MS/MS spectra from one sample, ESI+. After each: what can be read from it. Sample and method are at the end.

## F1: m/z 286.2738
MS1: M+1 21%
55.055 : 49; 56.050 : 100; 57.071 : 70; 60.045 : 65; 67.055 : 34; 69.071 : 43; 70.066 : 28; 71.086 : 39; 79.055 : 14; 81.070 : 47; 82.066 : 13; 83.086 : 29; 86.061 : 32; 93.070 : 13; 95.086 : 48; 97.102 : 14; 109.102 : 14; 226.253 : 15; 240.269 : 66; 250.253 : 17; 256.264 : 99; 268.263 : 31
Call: Composition C17H36NO2+; not identified further. Retention 7.8 min. Energy setting: 55.
Peaks:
55.055 C4H7+
56.050 C3H6N+
57.071 C4H9+
60.045 C2H6NO+
67.055 C5H7+
69.071 C5H9+
70.066 C4H8N+
71.086 C5H11+
79.055 C6H7+
81.070 C6H9+
82.066 C5H8N+
83.086 C6H11+
86.061 C4H8NO+
93.070 C7H9+ (loss of C10H27NO2)
95.086 C7H11+ (loss of C10H25NO2)
97.102 C7H13+ (loss of C10H23NO2)
109.102 C8H13+ (loss of C9H23NO2)
226.253 C15H32N+ (loss of C2H4O2)
256.264 C16H34NO+ (loss of CH2O)

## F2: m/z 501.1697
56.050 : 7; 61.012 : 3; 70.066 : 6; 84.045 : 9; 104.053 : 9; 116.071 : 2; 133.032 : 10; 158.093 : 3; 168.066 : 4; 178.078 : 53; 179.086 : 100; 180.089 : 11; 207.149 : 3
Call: Composition C25H29N2O7S+; not identified further. Retention 7.9 min. Energy setting: 55.
Peaks:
56.050 C3H6N+
70.066 C4H8N+
84.045 C4H6NO+
104.053 C4H10NS+
133.032 C5H9O2S+

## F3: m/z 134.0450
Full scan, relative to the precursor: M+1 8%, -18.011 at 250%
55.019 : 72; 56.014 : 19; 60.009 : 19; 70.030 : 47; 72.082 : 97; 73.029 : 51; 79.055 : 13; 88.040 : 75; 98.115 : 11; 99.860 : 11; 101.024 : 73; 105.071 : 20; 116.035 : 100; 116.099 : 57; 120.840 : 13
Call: Ion C4H8NO4+, likely [M+H]+ of C4H7NO4; structure open. Retention 7.9 min. Energy setting: 55.
Chance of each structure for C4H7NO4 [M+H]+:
4-(hydroxyamino)-4-oxobutanoic acid, O=C(O)CCC(=O)NO, p=0.44
N,4-dihydroxy-2-oxobutanamide, O=C(CCO)C(=O)NO, p=0.05
N,4-dihydroxy-3-oxobutanamide, O=C(CO)CC(=O)NO, p=0.05
N-hydroperoxy-4-oxobutanamide, O=CCCC(=O)NOO, p=0.05
3-(hydroxyamino)-2-methyl-3-oxopropanoic acid, CC(C(=O)O)C(=O)NO, p=0.04
something else, p=0.37
Peaks:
55.019 C3H3O+ (loss of CH5NO3)
56.014 C2H2NO+ (loss of C2H6O3)
60.009 CH2NO2+ (loss of C3H6O2)
70.030 C3H4NO+ (loss of CH2O2 + H2O)
73.029 C3H5O2+ (loss of CH3NO2)
88.040 C3H6NO2+ (loss of CH2O2)
116.035 C4H6NO3+ (loss of H2O)

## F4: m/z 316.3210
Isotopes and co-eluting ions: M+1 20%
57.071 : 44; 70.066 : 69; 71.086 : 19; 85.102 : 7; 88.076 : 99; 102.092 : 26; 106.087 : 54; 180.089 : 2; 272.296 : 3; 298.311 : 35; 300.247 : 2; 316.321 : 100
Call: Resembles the [M+H]+ spectrum of Lauryldiethanolamine (CCCCCCCCCCCCN(CCO)CCO, m/z 274.2741); the precursor differs by +C3H6. 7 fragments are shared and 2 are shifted. Formula C19H41NO2, [M+H]+. Reads as C3H6 more (longer chain). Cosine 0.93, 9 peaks. Retention 7.9 min. Energy setting: 55.
Peaks:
57.071 C4H9+
70.066 C4H8N+
71.086 C5H11+
85.102 C6H13+
88.076 C4H10NO+
102.092 C5H12NO+
106.087 C4H12NO2+
272.296 C17H38NO+ (loss of C2H4O)
316.321 C19H42NO2+ precursor

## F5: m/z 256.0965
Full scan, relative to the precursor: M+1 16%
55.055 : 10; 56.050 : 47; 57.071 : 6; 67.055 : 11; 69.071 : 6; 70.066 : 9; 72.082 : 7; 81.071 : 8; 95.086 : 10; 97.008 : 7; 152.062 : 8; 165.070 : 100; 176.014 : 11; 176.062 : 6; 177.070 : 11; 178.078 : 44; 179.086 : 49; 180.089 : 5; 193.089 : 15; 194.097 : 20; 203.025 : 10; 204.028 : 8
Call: Ion C15H14NO3+, likely [M+H]+ of C15H13NO3; structure open. Likely class: Fluorenes. Retention 8.0 min. Energy setting: 55.
Peaks:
55.055 C4H7+
56.050 C3H6N+
67.055 C5H7+ (loss of C10H7NO3)
69.071 C5H9+ (loss of C10H5NO3)
70.066 C4H8N+ (loss of C11H6O3)
81.071 C6H9+ (loss of C9H5NO3)
165.070 C13H9+ (loss of C2H5NO3)
177.070 C14H9+ (loss of CH5NO3)
178.078 C14H10+•
179.086 C14H11+ (loss of CH3NO3)
193.089 C14H11N+•
194.097 C14H12N+ (loss of CH2O3)

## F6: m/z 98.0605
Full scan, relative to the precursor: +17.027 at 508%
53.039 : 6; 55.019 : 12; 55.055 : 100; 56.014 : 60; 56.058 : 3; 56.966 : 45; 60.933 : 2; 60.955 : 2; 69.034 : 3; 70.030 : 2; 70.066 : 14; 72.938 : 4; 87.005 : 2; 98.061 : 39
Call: Composition C5H8NO+; not identified further. Retention 8.0 min. Energy setting: 55.
Peaks:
53.039 C4H5+ (loss of CH3NO)
55.019 C3H3O+ (loss of C2H5N)
55.055 C4H7+ (loss of HNCO)
56.014 C2H2NO+ (loss of C3H6)
70.066 C4H8N+ (loss of CO)
98.061 C5H8NO+ precursor

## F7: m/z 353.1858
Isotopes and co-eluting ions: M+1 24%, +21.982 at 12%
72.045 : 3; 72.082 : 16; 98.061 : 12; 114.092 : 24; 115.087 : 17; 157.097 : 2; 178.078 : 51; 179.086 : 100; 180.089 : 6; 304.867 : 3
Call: Ion C21H25N2O3+, likely [M+H]+ of C21H24N2O3; structure open. Retention 8.0 min. Energy setting: 55.
Chance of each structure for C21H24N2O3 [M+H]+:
CC(=O)NCCCCNC(=O)OCC1c2ccccc2-c2ccccc21 (in silico), p=0.22
something else, p=0.78
Peaks:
72.082 C4H10N+
98.061 C5H8NO+
114.092 C6H12NO+
115.087 C5H11N2O+
178.078 C14H10+•
179.086 C14H11+ (loss of C7H14N2O3)

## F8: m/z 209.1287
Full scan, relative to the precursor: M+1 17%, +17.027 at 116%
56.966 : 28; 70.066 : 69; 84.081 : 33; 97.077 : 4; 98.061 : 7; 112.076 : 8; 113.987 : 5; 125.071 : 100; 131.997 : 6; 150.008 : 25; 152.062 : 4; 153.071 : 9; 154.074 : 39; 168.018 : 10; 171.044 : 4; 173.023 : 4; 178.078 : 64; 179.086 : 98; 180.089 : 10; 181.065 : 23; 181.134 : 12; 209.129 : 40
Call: Composition C11H17N2O2+; not identified further. Another ion of the same compound would help confirm this. Retention 8.0 min. Energy setting: 55.
Peaks:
70.066 C4H8N+ (loss of C7H9NO2)
84.081 C5H10N+ (loss of C6H7NO2)
97.077 C5H9N2+ (loss of C6H8O2)
98.061 C5H8NO+ (loss of C6H9NO)
112.076 C6H10NO+ (loss of C5H7NO)
125.071 C6H9N2O+ (loss of C5H8O)
154.074 C7H10N2O2+•
181.134 C10H17N2O+ (loss of CO)
209.129 C11H17N2O2+ precursor

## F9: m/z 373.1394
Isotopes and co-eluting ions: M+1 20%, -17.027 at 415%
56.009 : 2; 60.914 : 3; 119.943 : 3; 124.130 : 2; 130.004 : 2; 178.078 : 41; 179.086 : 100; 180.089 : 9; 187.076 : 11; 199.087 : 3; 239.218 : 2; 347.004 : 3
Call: Ion C19H21N2O6+, likely [M+NH4]+ of C19H17NO6; structure open. Retention 8.0 min. Energy setting: 55.
Chance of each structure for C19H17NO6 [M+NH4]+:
O=C(O)CCC(=O)NOC(=O)OCC1c2ccccc2-c2ccccc21, p=0.17
O=C(O)CCC(=O)ONC(=O)OCC1c2ccccc2-c2ccccc21 (in silico), p=0.06
O=C(O)CCC(=O)NOC(=O)OCc1cccc2c1Cc1ccccc1-2, p=0.03
something else, p=0.74
Peaks:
178.078 C14H10+•
179.086 C14H11+ (loss of C5H10N2O6)
187.076 C12H11O2+ (loss of C7H10N2O4)

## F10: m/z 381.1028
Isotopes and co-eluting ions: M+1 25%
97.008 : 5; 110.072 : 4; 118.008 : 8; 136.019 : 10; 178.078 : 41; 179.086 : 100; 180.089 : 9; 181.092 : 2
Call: Not annotated. Retention 8.0 min. Energy setting: 55.

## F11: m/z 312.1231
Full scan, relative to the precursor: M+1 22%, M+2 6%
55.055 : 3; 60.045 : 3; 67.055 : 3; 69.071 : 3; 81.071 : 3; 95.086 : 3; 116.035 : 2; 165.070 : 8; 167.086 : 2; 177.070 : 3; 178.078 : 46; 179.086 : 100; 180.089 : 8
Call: Composition C18H18NO4+; not identified further. Retention 8.0 min. Energy setting: 55.
Peaks:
165.070 C13H9+ (loss of C5H9NO4)
178.078 C14H10+•
179.086 C14H11+ (loss of C4H7NO4)

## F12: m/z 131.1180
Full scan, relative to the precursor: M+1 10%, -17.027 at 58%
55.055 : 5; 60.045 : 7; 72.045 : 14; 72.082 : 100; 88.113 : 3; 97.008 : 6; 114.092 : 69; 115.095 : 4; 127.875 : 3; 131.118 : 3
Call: Putatively N-acetylputrescine (C6H14N2O, [M+H]+): CC(=O)NCCCCN. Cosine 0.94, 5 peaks. Retention 8.0 min. Energy setting: 55.
Peaks:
55.055 C4H7+ (loss of C2H8N2O)
60.045 C2H6NO+ (loss of C4H9N)
72.045 C3H6NO+ (loss of C3H9N)
72.082 C4H10N+ (piece *CCCCN)
114.092 C6H12NO+ (loss of NH3)
131.118 C6H15N2O+ precursor

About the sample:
Organism: Bacteroides fragilis
Mass spectrometer: Thermo Q-Exactive HF
Treatment: 13C-labelled inulin tracer
Material: microbial cells
Time: 24 h
Method: Fmoc-derivatization-LC-HRMS
Strain: ATCC 25285
This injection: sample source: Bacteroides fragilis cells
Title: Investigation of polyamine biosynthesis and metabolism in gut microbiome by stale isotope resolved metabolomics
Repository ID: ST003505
